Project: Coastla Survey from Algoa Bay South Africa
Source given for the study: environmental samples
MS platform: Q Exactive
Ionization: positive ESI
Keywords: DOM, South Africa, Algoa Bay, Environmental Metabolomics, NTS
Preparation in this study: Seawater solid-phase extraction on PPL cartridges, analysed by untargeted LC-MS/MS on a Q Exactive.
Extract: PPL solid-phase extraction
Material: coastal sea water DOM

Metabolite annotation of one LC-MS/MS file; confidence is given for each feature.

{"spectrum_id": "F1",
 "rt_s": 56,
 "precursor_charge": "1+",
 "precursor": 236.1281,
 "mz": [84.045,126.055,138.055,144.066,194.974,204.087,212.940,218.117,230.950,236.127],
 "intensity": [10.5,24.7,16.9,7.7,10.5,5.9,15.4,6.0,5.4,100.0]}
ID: Composition C13H18NO3+; not identified further.
Peak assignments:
  236.127 = C13H18NO3+ precursor
  218.117 = C13H16NO2+ (loss of H2O)
  144.066 = C6H10NO3+ (loss of C7H8)
  138.055 = C7H8NO2+ (loss of C6H10O)
  126.055 = C6H8NO2+
  84.045 = C4H6NO+

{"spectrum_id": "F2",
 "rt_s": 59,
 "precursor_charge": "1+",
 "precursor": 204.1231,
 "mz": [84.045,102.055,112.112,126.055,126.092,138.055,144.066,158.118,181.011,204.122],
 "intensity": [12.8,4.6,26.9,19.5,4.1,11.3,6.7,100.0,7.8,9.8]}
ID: Composition C9H18NO4+; not identified further. Class: Carboxylic acids and derivatives.
Peak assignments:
  204.122 = C9H18NO4+ precursor
  158.118 = C8H16NO2+ (loss of CH2O2)
  144.066 = C6H10NO3+ (loss of C3H8O)
  138.055 = C7H8NO2+ (loss of C2H10O2)
  126.092 = C7H12NO+ (loss of C2H6O3)
  126.055 = C6H8NO2+ (loss of C3H10O2)
  112.112 = C7H14N+ (loss of C2H4O4)
  102.055 = C4H8NO2+
  84.045 = C4H6NO+

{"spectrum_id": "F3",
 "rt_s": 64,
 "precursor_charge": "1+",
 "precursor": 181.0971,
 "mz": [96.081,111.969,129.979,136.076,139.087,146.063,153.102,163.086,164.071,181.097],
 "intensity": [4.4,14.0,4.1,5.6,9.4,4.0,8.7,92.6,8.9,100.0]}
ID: Composition C9H13N2O2+; not identified further.
Peak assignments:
  181.097 = C9H13N2O2+ precursor
  164.071 = C9H10NO2+ (loss of NH3)
  163.086 = C9H11N2O+ (loss of H2O)
  153.102 = C8H13N2O+ (loss of CO)
  139.087 = C7H11N2O+ (loss of C2H2O)
  136.076 = C8H10NO+ (loss of CH3NO)
  96.081 = C6H10N+ (loss of C3H3NO2)

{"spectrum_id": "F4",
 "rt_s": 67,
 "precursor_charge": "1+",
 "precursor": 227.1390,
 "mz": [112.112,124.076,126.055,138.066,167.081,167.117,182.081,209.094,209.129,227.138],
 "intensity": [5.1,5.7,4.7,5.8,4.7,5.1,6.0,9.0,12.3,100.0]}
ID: Composition C11H19N2O3+; not identified further.
Peak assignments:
  227.138 = C11H19N2O3+ precursor
  209.129 = C11H17N2O2+ (loss of H2O)
  182.081 = C9H12NO3+ (loss of C2H7N)
  167.117 = C9H15N2O+ (loss of C2H4O2)
  167.081 = C8H11N2O2+ (loss of C3H8O)
  126.055 = C6H8NO2+
  124.076 = C7H10NO+
  112.112 = C7H14N+

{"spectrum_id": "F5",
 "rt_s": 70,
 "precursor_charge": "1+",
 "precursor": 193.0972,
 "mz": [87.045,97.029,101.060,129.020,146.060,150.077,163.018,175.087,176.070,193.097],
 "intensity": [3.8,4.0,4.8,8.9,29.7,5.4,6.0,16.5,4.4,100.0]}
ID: Composition C10H13N2O2+; not identified further.
Peak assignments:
  193.097 = C10H13N2O2+ precursor
  176.070 = C10H10NO2+ (loss of NH3)
  175.087 = C10H11N2O+ (loss of H2O)
  146.060 = C9H8NO+ (loss of CH5NO)
  101.060 = C5H9O2+ (loss of C5H4N2)
  97.029 = C5H5O2+ (loss of C5H8N2)
  87.045 = C4H7O2+

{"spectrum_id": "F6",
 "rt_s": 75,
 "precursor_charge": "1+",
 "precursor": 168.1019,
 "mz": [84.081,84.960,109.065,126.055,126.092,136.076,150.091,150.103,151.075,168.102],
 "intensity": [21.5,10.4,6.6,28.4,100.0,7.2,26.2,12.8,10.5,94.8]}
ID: Composition C9H14NO2+; not identified further.
Peak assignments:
  168.102 = C9H14NO2+ precursor
  151.075 = C9H11O2+ (loss of NH3)
  150.091 = C9H12NO+ (loss of H2O)
  136.076 = C8H10NO+ (loss of CH4O)
  126.092 = C7H12NO+ (loss of C2H2O)
  126.055 = C6H8NO2+ (loss of C3H6)
  109.065 = C7H9O+ (loss of C2H5NO)
  84.081 = C5H10N+ (loss of C4H4O2)

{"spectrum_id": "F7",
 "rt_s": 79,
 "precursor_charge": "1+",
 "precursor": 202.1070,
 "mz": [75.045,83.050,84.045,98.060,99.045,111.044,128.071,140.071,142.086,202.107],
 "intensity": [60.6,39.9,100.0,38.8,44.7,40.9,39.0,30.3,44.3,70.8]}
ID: Composition C9H16NO4+; not identified further.
Peak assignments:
  202.107 = C9H16NO4+ precursor
  142.086 = C7H12NO2+ (loss of C2H4O2)
  140.071 = C7H10NO2+ (loss of C2H6O2)
  128.071 = C6H10NO2+ (loss of C3H6O2)
  111.044 = C6H7O2+ (loss of C3H9NO2)
  99.045 = C5H7O2+
  98.060 = C5H8NO+
  84.045 = C4H6NO+
  83.050 = C5H7O+
  75.045 = C3H7O2+

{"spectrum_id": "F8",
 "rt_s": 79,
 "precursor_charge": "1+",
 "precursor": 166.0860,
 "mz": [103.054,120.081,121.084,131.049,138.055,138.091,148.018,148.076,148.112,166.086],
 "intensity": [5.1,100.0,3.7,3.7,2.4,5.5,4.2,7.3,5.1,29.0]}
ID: Composition C9H12NO2+; not identified further. Class: Carboxylic acids and derivatives.
Peak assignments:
  166.086 = C9H12NO2+ precursor
  148.076 = C9H10NO+ (loss of H2O)
  138.091 = C8H12NO+ (loss of CO)
  120.081 = C8H10N+ (loss of CH2O2)
  103.054 = C8H7+ (loss of CH5NO2)

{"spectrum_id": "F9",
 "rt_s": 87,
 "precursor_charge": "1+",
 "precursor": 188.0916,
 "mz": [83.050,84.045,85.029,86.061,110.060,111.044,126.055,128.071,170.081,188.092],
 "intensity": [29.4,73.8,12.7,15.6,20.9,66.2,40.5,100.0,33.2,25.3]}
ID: Composition C8H14NO4+; not identified further. May be an in-source fragment.
Peak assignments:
  188.092 = C8H14NO4+ precursor
  170.081 = C8H12NO3+ (loss of H2O)
  128.071 = C6H10NO2+ (loss of C2H4O2)
  126.055 = C6H8NO2+ (loss of C2H6O2)
  111.044 = C6H7O2+ (loss of C2H7NO2)
  110.060 = C6H8NO+ (loss of C2H6O3)
  86.061 = C4H8NO+
  85.029 = C4H5O2+
  84.045 = C4H6NO+
  83.050 = C5H7O+

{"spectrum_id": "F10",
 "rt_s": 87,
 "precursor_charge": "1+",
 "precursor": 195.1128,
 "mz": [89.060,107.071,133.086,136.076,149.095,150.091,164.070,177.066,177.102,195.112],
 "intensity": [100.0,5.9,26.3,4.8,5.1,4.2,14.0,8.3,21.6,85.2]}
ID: Composition C10H15N2O2+; not identified further.
Peak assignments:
  195.112 = C10H15N2O2+ precursor
  177.102 = C10H13N2O+ (loss of H2O)
  164.070 = C9H10NO2+ (loss of CH5N)
  150.091 = C9H12NO+ (loss of CH3NO)
  136.076 = C8H10NO+ (loss of C2H5NO)

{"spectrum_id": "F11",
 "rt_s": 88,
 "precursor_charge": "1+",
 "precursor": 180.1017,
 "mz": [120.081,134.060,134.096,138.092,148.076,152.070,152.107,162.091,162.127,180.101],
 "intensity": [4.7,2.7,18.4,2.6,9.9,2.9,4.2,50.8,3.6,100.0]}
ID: C10H14NO2+; most likely C10H13NO2 as [M+H]+. No structure assigned.
Peak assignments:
  180.101 = C10H14NO2+ precursor
  162.091 = C10H12NO+ (loss of H2O)
  152.107 = C9H14NO+ (loss of CO)
  152.070 = C8H10NO2+ (loss of C2H4)
  148.076 = C9H10NO+ (loss of CH4O)
  138.092 = C8H12NO+ (loss of C2H2O)
  134.096 = C9H12N+ (loss of CH2O2)
  134.060 = C8H8NO+ (loss of C2H6O)
  120.081 = C8H10N+ (loss of C2H4O2)

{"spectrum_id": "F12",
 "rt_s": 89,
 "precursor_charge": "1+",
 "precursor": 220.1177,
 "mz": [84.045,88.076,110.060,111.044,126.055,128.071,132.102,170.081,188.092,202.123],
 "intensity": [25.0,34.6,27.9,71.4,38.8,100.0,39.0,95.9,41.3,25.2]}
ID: C9H18NO5+; most likely C9H17NO5 as [M+H]+. No structure assigned.
Peak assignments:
  188.092 = C8H14NO4+ (loss of CH4O)
  170.081 = C8H12NO3+ (loss of CH6O2)
  132.102 = C6H14NO2+ (loss of C3H4O3)
  128.071 = C6H10NO2+ (loss of C3H8O3)
  126.055 = C6H8NO2+ (loss of C3H10O3)
  111.044 = C6H7O2+
  110.060 = C6H8NO+
  88.076 = C4H10NO+
  84.045 = C4H6NO+

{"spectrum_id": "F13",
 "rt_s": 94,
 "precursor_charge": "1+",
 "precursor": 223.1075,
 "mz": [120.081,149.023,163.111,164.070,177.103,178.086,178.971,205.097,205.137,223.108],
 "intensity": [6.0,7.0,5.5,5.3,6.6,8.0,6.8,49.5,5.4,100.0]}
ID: Composition C11H15N2O3+; not identified further.
Peak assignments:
  223.108 = C11H15N2O3+ precursor
  205.097 = C11H13N2O2+ (loss of H2O)
  178.086 = C10H12NO2+ (loss of CH3NO)
  177.103 = C10H13N2O+ (loss of CH2O2)
  164.070 = C9H10NO2+ (loss of C2H5NO)
  149.023 = C8H5O3+ (loss of C3H10N2)
  120.081 = C8H10N+

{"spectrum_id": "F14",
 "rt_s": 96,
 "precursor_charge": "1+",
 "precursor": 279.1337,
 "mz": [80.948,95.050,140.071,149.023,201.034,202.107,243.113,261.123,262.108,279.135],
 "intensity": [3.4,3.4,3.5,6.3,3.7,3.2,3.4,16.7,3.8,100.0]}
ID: Best ion formula, uncertain: C14H19N2O4+.
Peak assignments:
  279.135 = C14H19N2O4+ precursor
  262.108 = C14H16NO4+ (loss of NH3)
  261.123 = C14H17N2O3+ (loss of H2O)
  243.113 = C14H15N2O2+ (loss of 2 H2O)
  202.107 = C9H16NO4+ (loss of C5H3N)
  149.023 = C8H5O3+
  140.071 = C7H10NO2+
  95.050 = C6H7O+

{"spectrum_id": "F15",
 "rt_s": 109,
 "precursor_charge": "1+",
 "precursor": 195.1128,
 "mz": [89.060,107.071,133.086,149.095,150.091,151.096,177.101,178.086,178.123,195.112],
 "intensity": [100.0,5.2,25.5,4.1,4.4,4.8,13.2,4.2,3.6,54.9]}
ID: Composition C10H15N2O2+; not identified further.
Peak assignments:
  195.112 = C10H15N2O2+ precursor
  178.086 = C10H12NO2+ (loss of NH3)
  177.101 = C10H13N2O+ (loss of H2O)
  150.091 = C9H12NO+ (loss of CH3NO)

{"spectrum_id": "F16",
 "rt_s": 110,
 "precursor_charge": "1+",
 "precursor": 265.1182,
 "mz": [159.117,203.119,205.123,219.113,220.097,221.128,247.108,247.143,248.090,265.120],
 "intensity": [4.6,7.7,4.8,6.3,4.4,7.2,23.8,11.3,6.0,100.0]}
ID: Composition C13H17N2O4+; not identified further.
Peak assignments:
  265.120 = C13H17N2O4+ precursor
  247.108 = C13H15N2O3+ (loss of H2O)
  221.128 = C12H17N2O2+ (loss of CO2)
  220.097 = C12H14NO3+ (loss of CH3NO)
  219.113 = C12H15N2O2+ (loss of CH2O2)
  203.119 = C12H15N2O+ (loss of CH2O3)
  159.117 = C12H15+

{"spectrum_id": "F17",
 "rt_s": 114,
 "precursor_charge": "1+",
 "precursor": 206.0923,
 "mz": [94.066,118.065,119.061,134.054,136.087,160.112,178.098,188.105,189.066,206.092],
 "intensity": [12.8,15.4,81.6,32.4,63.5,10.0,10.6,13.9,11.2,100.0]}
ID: Composition C10H12N3O2+; not identified further.
Peak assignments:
  206.092 = C10H12N3O2+ precursor
  189.066 = C10H9N2O2+ (loss of NH3)
  178.098 = C9H12N3O+ (loss of CO)
  136.087 = C7H10N3+ (loss of C3H2O2)
  119.061 = C7H7N2+ (loss of C3H5NO2)
  118.065 = C8H8N+ (loss of C2H4N2O2)
  94.066 = C6H8N+

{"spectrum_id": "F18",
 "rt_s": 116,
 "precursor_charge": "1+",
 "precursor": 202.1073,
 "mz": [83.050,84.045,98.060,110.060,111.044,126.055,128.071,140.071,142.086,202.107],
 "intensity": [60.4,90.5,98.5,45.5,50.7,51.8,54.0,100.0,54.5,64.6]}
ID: Composition C9H16NO4+; not identified further.
Peak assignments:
  202.107 = C9H16NO4+ precursor
  142.086 = C7H12NO2+ (loss of C2H4O2)
  140.071 = C7H10NO2+ (loss of C2H6O2)
  128.071 = C6H10NO2+ (loss of C3H6O2)
  126.055 = C6H8NO2+ (loss of C3H8O2)
  111.044 = C6H7O2+ (loss of C3H9NO2)
  110.060 = C6H8NO+ (loss of C3H8O3)
  98.060 = C5H8NO+
  84.045 = C4H6NO+
  83.050 = C5H7O+

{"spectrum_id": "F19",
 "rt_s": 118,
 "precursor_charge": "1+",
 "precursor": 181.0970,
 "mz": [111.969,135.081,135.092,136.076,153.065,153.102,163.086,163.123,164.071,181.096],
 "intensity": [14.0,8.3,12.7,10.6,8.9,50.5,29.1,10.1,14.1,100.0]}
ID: Composition C9H13N2O2+; not identified further.
Peak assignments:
  181.096 = C9H13N2O2+ precursor
  164.071 = C9H10NO2+ (loss of NH3)
  163.086 = C9H11N2O+ (loss of H2O)
  153.102 = C8H13N2O+ (loss of CO)
  153.065 = C7H9N2O2+ (loss of C2H4)
  136.076 = C8H10NO+ (loss of CH3NO)

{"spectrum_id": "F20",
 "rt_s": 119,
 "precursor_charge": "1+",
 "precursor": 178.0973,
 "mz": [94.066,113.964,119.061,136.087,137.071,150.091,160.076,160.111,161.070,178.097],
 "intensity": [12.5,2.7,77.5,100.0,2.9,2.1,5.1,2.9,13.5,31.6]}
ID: C9H12N3O+; most likely C9H11N3O as [M+H]+. No structure assigned.
Peak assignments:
  178.097 = C9H12N3O+ precursor
  136.087 = C7H10N3+ (loss of C2H2O)
  119.061 = C7H7N2+ (loss of C2H5NO)
  94.066 = C6H8N+ (loss of C3H4N2O)
